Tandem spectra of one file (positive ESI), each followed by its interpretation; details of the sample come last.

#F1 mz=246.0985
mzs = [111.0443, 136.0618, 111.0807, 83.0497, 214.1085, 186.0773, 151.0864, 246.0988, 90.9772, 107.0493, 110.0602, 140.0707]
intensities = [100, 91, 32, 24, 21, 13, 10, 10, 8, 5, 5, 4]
label = ["C6H7O2+", "C5H6N5+", "", "C5H7O+", "", "C9H8N5+ (C2H4O2 lost)", "C8H11N2O+ (C3HN3O lost)", "C11H12N5O2+ precursor", "", "C7H7O+", "C6H8NO+", "C7H10NO2+"]
Assignment: Ion formula C11H12N5O2+; adduct and structure open. tR 47 s.

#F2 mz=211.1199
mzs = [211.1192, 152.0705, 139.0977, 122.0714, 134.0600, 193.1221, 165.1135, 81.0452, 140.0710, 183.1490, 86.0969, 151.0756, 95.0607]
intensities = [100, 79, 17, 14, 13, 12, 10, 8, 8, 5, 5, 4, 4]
label = ["C9H15N4O2+ precursor", "C8H10NO2+ (CH5N3 lost)", "C6H11N4+ (C3H4O2 lost)", "C6H8N3+ (C3H7NO2 lost)", "C8H8NO+ (CH7N3O lost)", "", "C8H13N4+ (CH2O2 lost)", "C4H5N2+", "C7H10NO2+ (C2H5N3 lost)", "", "C5H12N+", "", "C5H7N2+"]
Assignment: C9H15N4O2+; most likely C9H14N4O2 as [M+H]+. No structure assigned. tR 51 s.
Ranked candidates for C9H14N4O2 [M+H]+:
Cc1ncc(CNC(=O)C(C)O)c(N)n1 (in silico): 0.19
not listed: 0.81

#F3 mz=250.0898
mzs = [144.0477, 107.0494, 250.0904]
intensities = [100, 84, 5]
label = ["C6H10NOS+", "C7H7O+", "C13H16NO2S+ precursor"]
Assignment: Formula C13H15NO2S ([M+H]+), rings plus double bonds: 7. No structure assigned. tR 66 s.

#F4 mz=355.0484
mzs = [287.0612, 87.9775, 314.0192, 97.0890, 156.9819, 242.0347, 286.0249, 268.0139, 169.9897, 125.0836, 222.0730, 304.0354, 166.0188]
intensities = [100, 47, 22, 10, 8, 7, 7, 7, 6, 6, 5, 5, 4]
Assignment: Unknown. tR 78 s.

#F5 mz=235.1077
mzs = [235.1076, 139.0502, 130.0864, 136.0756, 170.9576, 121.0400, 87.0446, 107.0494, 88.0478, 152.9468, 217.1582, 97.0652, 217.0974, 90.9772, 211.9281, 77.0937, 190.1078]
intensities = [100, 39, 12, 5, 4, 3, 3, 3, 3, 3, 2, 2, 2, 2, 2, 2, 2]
label = ["C12H15N2O3+ precursor", "C6H7N2O2+ (C6H8O lost)", "C6H12NO2+", "C8H10NO+ (C4H5NO2 lost)", "", "C6H5N2O+", "C4H7O2+", "C7H7O+", "", "", "", "C6H9O+", "C12H13N2O2+ (H2O lost)", "", "", "", ""]
Assignment: C12H15N2O3+; most likely C12H14N2O3 as [M+H]+. No structure assigned. tR 87 s.

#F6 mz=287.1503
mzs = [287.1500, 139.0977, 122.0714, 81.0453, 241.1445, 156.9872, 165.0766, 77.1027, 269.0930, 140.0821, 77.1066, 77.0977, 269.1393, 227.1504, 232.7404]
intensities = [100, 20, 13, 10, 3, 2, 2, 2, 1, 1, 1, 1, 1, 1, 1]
label = ["C15H19N4O2+ precursor", "C6H11N4+", "C6H8N3+", "C4H5N2+", "C14H17N4+ (CH2O2 lost)", "", "C7H9N4O+", "", "", "C6H10N3O+", "", "", "C15H17N4O+ (H2O lost)", "", ""]
Assignment: C15H19N4O2+; most likely C15H18N4O2 as [M+H]+. No structure assigned. tR 117 s.
Ranked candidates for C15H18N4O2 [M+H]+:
Cc1ncc(CNC(=O)C(O)Cc2ccccc2)c(N)n1 (in silico): 0.23
not listed: 0.77

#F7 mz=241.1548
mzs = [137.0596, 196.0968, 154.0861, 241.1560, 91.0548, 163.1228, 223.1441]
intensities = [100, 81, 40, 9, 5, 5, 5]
label = ["C8H9O2+", "C10H14NO3+ (C2H7N lost)", "C8H12NO2+ (C4H9NO lost)", "C12H21N2O3+ precursor", "C7H7+", "C10H15N2+ (C2H6O3 lost)", "C12H19N2O2+ (H2O lost)"]
Assignment: C12H21N2O3+; most likely C12H17NO3 as [M+NH4]+. No structure assigned. Class: Phenols. tR 138 s.
Ranked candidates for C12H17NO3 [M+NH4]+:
N-[2-(3,4-dihydroxyphenyl)ethyl]butanamide, CCCC(=O)NCCc1ccc(O)c(O)c1 (in silico): 0.21
not listed: 0.79

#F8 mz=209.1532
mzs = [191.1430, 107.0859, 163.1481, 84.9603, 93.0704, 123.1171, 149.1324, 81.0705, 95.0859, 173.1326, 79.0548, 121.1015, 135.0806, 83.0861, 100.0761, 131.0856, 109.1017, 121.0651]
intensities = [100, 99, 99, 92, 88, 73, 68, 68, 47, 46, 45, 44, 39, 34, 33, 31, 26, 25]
label = ["C13H19O+ (H2O lost)", "C8H11+", "C12H19+ (CH2O2 lost)", "", "C7H9+", "C9H15+ (C4H6O2 lost)", "C11H17+ (C2H4O2 lost)", "C6H9+", "C7H11+", "C13H17+ (2 H2O lost)", "C6H7+", "C9H13+ (C4H8O2 lost)", "C9H11O+ (C4H10O lost)", "C6H11+", "", "C10H11+ (C3H10O2 lost)", "C8H13+", "C8H9O+ (C5H12O lost)"]
Assignment: Ion formula C13H21O2+; adduct and structure open. tR 158 s.

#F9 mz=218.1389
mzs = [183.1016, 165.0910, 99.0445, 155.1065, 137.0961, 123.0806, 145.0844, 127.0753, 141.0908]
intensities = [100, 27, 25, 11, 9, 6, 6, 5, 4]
label = ["C10H15O3+ (H2O + NH3 lost)", "C10H13O2+ (2 H2O + NH3 lost)", "C5H7O2+", "C9H15O2+ (CH5NO2 lost)", "C9H13O+ (CH7NO3 lost)", "C8H11O+ (C2H9NO3 lost)", "", "C7H11O2+ (C3H9NO2 lost)", "C8H13O2+ (C2H7NO2 lost)"]
Assignment: Ion formula C10H20NO4+; adduct and structure open. tR 161 s.

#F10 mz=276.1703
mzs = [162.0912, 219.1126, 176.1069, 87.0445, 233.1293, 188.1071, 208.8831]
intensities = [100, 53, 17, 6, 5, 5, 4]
label = ["C10H12NO+", "C12H15N2O2+ (C3H7N lost)", "C11H14NO+", "", "C13H17N2O2+ (C2H5N lost)", "C12H14NO+ (C3H8N2O lost)", ""]
Assignment: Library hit: Physostigmine; C15H21N3O2; [M+H]+; CN=C(O)Oc1ccc2c(c1)C1(C)CCN(C)C1N2C. Class: Indoles and derivatives. tR 166 s.

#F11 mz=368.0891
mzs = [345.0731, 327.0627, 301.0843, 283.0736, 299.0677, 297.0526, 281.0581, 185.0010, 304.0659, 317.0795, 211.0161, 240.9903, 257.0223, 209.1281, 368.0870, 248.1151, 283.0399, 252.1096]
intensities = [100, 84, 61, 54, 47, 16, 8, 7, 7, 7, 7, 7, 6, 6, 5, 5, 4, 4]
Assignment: Not annotated. tR 169 s.

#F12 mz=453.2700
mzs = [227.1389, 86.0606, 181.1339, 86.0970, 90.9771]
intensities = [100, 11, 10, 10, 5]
label = ["C11H19N2O3+", "C4H8NO+", "C10H17N2O+", "C5H12N+", ""]
Assignment: Ion formula C22H37N4O6+; adduct and structure open. Class: Carboxylic acids and derivatives. tR 178 s.

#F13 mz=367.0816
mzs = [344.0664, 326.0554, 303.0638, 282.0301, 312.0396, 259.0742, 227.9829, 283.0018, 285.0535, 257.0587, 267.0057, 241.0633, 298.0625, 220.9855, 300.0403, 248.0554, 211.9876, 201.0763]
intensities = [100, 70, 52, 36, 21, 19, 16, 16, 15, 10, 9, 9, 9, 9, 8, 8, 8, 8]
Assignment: Unassigned. tR 178 s.

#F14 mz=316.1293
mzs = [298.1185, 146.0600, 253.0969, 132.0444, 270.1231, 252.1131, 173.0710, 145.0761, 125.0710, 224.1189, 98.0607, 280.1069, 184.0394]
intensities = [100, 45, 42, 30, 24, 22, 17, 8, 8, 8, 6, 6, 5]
label = ["C16H16N3O3+ (H2O lost)", "C9H8NO+", "C15H13N2O2+ (CH5NO2 lost)", "C8H6NO+", "C15H16N3O2+ (CH2O2 lost)", "C15H14N3O+ (CH2O2 + H2O lost)", "C10H9N2O+", "C9H9N2+", "C6H9N2O+", "C14H14N3+ (C2H4O4 lost)", "C5H8NO+", "C16H14N3O2+ (2 H2O lost)", "C11H6NO2+"]
Assignment: C16H18N3O4+; most likely C16H17N3O4 as [M+H]+. No structure assigned. tR 185 s.
Ranked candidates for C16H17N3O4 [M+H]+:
Asperochramide D, O=C1NC(CC2(O)C(=O)Nc3ccccc32)C(=O)N2CCCC12: 0.34
O=C1C2CC3(O)c4cccc(O)c4NC3N2C(=O)C2CCCN12 (in silico): 0.03
not listed: 0.63

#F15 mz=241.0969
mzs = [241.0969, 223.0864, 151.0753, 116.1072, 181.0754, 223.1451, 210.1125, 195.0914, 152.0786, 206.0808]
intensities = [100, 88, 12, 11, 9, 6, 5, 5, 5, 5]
label = ["C14H13N2O2+ precursor", "C14H11N2O+ (H2O lost)", "", "", "C12H9N2+ (C2H4O2 lost)", "", "", "C13H11N2+ (CH2O2 lost)", "", ""]
Assignment: C14H13N2O2+; most likely C14H12N2O2 as [M+H]+. No structure assigned. tR 188 s.
Ranked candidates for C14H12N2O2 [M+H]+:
O=C(O)CCc1nccc2c1[nH]c1ccccc12: 0.43
not listed: 0.57

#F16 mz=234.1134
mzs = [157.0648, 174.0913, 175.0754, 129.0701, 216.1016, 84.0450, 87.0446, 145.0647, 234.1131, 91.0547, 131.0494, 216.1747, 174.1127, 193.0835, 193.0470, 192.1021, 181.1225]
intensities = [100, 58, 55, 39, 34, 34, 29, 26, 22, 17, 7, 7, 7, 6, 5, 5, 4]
label = ["C11H9O+ (C2H7NO2 lost)", "C11H12NO+ (C2H4O2 lost)", "C11H11O2+ (C2H5NO lost)", "C10H9+", "C13H14NO2+ (H2O lost)", "C4H6NO+", "C4H7O2+", "C10H9O+ (C3H7NO2 lost)", "C13H16NO3+ precursor", "C7H7+", "C9H7O+", "", "", "", "", "C11H14NO2+ (C2H2O lost)", ""]
Assignment: Ion formula C13H16NO3+; adduct and structure open. tR 191 s.

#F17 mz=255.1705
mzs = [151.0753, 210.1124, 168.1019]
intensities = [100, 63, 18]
label = ["C9H11O2+", "C11H16NO3+ (C2H7N lost)", "C9H14NO2+ (C4H9NO lost)"]
Assignment: C13H23N2O3+; most likely C13H19NO3 as [M+NH4]+. No structure assigned. tR 192 s.
Ranked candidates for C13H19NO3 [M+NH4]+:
CCCC(=O)NCCc1ccc(O)c(OC)c1 (in silico): 0.15
COc1cc(CCNC(=O)C(C)C)ccc1O (in silico): 0.06
not listed: 0.79

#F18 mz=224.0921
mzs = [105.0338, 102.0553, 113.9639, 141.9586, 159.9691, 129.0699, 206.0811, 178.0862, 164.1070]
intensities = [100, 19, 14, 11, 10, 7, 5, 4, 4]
label = ["C7H5O+", "C4H8NO2+", "", "", "", "C10H9+ (CH5NO4 lost)", "C11H12NO3+ (H2O lost)", "C10H12NO2+ (CH2O2 lost)", ""]
Assignment: C11H14NO4+; most likely C11H13NO4 as [M+H]+. No structure assigned. tR 194 s.
Ranked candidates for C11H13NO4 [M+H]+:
4-benzamido-2-hydroxybutanoic acid, O=C(NCCC(O)C(=O)O)c1ccccc1: 0.06
2-benzamido-3-hydroxybutanoic acid, CC(O)C(NC(=O)c1ccccc1)C(=O)O: 0.05
not listed: 0.89

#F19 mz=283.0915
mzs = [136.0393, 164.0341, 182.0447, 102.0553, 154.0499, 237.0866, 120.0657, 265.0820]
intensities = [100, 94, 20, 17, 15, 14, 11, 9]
label = ["C7H6NO2+", "C8H6NO3+", "C8H8NO4+", "C4H8NO2+", "C7H8NO3+", "C11H13N2O4+ (CH2O2 lost)", "C4H10NO3+", "C12H13N2O5+ (H2O lost)"]
Assignment: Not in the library, but it fragments like methyl 2-[(3-formamido-2-hydroxybenzoyl)amino]-3-hydroxybutanoate (COC(=O)C(NC(=O)c1cccc(NC=O)c1O)C(C)O) offset by -14.0157 = -CH2. Formula C12H14N2O6, [M+H]+. The scaffold is a hypothesis. tR 202 s.

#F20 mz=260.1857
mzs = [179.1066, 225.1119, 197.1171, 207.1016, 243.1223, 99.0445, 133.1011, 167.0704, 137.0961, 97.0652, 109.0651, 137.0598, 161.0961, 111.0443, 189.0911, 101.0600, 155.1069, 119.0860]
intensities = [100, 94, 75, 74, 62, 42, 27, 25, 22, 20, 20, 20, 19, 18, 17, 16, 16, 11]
label = ["C11H15O2+ (C2H11NO2 lost)", "", "C11H17O3+ (C2H9NO lost)", "", "", "C5H7O2+", "C10H13+", "", "C9H13O+", "C6H9O+", "C7H9O+", "C8H9O2+", "C11H13O+ (C2H13NO3 lost)", "C6H7O2+", "", "C5H9O2+", "C9H15O2+", "C9H11+"]
Assignment: Ion formula C13H26NO4+; adduct and structure open. tR 204 s.

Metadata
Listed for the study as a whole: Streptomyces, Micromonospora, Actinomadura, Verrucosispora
Instrument: Q Exactive
This injection: medium: medium A1; strain: PTE-049; material: bacterial culture crude extract; time: 7 days; extract: ethyl acetate; method: Q Exactive, C18, positive mode
Dataset: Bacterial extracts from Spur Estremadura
